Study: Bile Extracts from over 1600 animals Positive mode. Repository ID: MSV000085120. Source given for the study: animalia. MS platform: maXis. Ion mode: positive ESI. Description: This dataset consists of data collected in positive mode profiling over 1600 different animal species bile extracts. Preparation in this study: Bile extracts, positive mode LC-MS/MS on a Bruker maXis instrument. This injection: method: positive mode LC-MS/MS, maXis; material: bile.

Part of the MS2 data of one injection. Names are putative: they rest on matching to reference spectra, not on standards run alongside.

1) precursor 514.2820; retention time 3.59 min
dominant, above 60% of base peak: 126.0235 [C2H8NO3S+], 208.0622, 335.2340 [C24H31O+] | major, 25-60%: 336.2428, 353.2458 [C24H33O2+], 460.2455, 478.2607 [C26H40NO5S+ (loss of 2 H2O)] | minor, 5-25%: 197.1254, 211.1470 [C16H19+], 227.1424 [C16H19O+]
Annotation: The ion is C26H44NO7S+. Class: Steroids and steroid derivatives. (p = 0.99)

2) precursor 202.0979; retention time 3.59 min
dominant, above 60% of base peak: 132.0818 [C9H10N+ (loss of C2H2N2O)], 202.0988 [C11H12N3O+ precursor] | major, 25-60%: 117.0570, 130.0663 [C9H8N+ (loss of C2H4N2O)] | minor, 5-25%: 115.0549 [C9H7+ (loss of C2H5N3O)], 133.0853, 157.0741, 159.0908 [C10H11N2+ (loss of HNCO)], 174.1034 [C10H12N3+ (loss of CO)], 175.0926
Annotation: The ion is C11H12N3O+. (p = 1.00)

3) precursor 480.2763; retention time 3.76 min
dominant, above 60% of base peak: 126.0233 [C2H8NO3S+], 199.1483 [C15H19+], 208.0646 [C7H14NO4S+] | major, 25-60%: 157.1007 [C12H13+], 183.1184, 197.1337, 209.1326 [C16H17+], 225.1619 [C17H21+], 227.1443, 335.2328
Annotation: Ion formula probably C26H42NO5S+. Class: Steroids and steroid derivatives. (p = 0.87)

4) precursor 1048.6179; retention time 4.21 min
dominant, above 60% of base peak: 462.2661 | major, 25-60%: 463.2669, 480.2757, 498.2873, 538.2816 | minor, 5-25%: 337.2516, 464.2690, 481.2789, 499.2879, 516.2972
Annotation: The ion is C52H94N3O14S2+. This ion alone may not settle the call. (p = 0.98)

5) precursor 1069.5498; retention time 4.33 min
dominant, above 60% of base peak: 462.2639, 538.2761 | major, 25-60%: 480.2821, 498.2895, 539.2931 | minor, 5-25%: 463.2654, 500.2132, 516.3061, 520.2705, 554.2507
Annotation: The ion is C52H90KN2O14S2+. This ion alone may not settle the call. (p = 0.91)

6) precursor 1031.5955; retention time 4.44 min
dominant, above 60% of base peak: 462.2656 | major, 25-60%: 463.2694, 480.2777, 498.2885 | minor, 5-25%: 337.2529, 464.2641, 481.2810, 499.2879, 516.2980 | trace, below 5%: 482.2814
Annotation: The ion is C52H91N2O14S2+. Class: Steroids and steroid derivatives. (p = 1.00).
Structure candidates for C26H45NO7S [2M+H]+, most likely first: Taurocholic acid, CC(CCC(=O)NCCS(=O)(=O)O)C1CCC2C3C(O)CC4CC(O)CCC4(C)C3CC(O)C12C 30%; CC1CC(O)CC2CC(O)C3C(CC(O)C4(C)C(C(C)CCC(=O)NCCS(=O)(=O)O)CCC34)C12 3%; not listed 67%

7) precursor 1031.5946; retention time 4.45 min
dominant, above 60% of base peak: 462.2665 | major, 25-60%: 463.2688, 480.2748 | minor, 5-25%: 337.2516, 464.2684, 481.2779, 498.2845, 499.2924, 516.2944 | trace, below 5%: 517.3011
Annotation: The ion is C52H91N2O14S2+. Class: Steroids and steroid derivatives. (p = 1.00).
Structure candidates for C26H45NO7S [2M+H]+, most likely first: Taurocholic acid, CC(CCC(=O)NCCS(=O)(=O)O)C1CCC2C3C(O)CC4CC(O)CCC4(C)C3CC(O)C12C 30%; CC1CC(O)CC2CC(O)C3C(CC(O)C4(C)C(C(C)CCC(=O)NCCS(=O)(=O)O)CCC34)C12 3%; not listed 67%

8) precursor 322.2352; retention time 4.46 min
dominant, above 60% of base peak: 322.2363 [C19H32NO3+ precursor] | major, 25-60%: 290.2135 [C18H28NO2+ (loss of CH4O)] | minor, 5-25%: 262.2160 [C17H28NO+ (loss of C2H4O2)], 291.2174 | trace, below 5%: 136.0748 [C8H10NO+], 179.1317, 192.1406 [C12H18NO+], 206.1568, 290.1481, 291.1769
Annotation: Ion C19H32NO3+, likely [M+H]+ of C19H31NO3; structure open. (p = 0.95)

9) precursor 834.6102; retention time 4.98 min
dominant, above 60% of base peak: 355.2617 [C24H35O2+], 373.2715 [C24H37O3+] | major, 25-60%: 356.2648 | minor, 5-25%: 374.2764, 391.2825 [C24H39O4+], 426.3200, 431.2725 [C33H35+] | trace, below 5%: 337.2534 [C24H33O+], 357.2700, 427.3223
Annotation: The ion is C48H84NO10+. Class: Steroids and steroid derivatives. (p = 0.97)

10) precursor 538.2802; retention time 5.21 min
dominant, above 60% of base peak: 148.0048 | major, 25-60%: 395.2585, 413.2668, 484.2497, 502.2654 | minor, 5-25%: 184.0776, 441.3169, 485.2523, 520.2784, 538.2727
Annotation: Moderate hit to Taurocholic acid, C12CC(O)CCC1(C)C1CC(O)C3(C)C(C(C)CCC(O)=NCCS(=O)(=O)O)CCC3C1C(O)C2; C26H45NO7S as [M+Na]+. The formula is firmer than the structure.

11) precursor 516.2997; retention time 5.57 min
dominant, above 60% of base peak: 184.0739 [C12H10NO+], 337.2495 [C24H33O+], 462.2673 [C26H40NO4S+ (loss of 3 H2O)] | major, 25-60%: 126.0234 [C2H8NO3S+], 199.1438, 208.0630, 213.1649, 227.1454, 319.2445, 463.2685
Annotation: Formula C26H45NO7S ([M+H]+), rings plus double bonds: 5. No structure assigned.

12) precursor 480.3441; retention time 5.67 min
dominant, above 60% of base peak: 184.0739 | major, 25-60%: 104.1081 [C5H14NO+] | minor, 5-25%: 124.9999 [C2H6O4P+], 185.0750, 480.3423 [C24H51NO6P+ precursor] | trace, below 5%: 337.2532, 337.2736
Annotation: Ion C24H51NO6P+, likely [M+H]+ of C24H50NO6P; structure open. Class: Glycerophospholipids. (p = 0.96)

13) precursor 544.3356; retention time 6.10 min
dominant, above 60% of base peak: 485.2611 [C23H43NaO7P+ (loss of C3H9N)] | major, 25-60%: 104.1080 [C5H14NO+], 146.9812 [C2H5NaO4P+], 184.0753, 339.2893, 486.2650 | minor, 5-25%: 340.2735, 441.2404 [C21H39NaO6P+], 485.1988, 491.2904
Annotation: Ion C26H52NNaO7P+, likely [M+Na]+ of C26H52NO7P; structure open. Class: Glycerophospholipids. (p = 0.96)

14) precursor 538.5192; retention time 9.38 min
dominant, above 60% of base peak: 264.2659 [C18H34N+] | major, 25-60%: 200.9537, 265.2701 | minor, 5-25%: 252.2677 [C17H34N+], 282.2790 [C18H36NO+] | trace, below 5%: 176.0709, 216.9277, 256.2486, 312.2877 [C19H38NO2+], 536.4188
Annotation: [M+H]+ of Cer 18:1;O2/16:0, C34H67NO3 (rule-based lipid annotation).
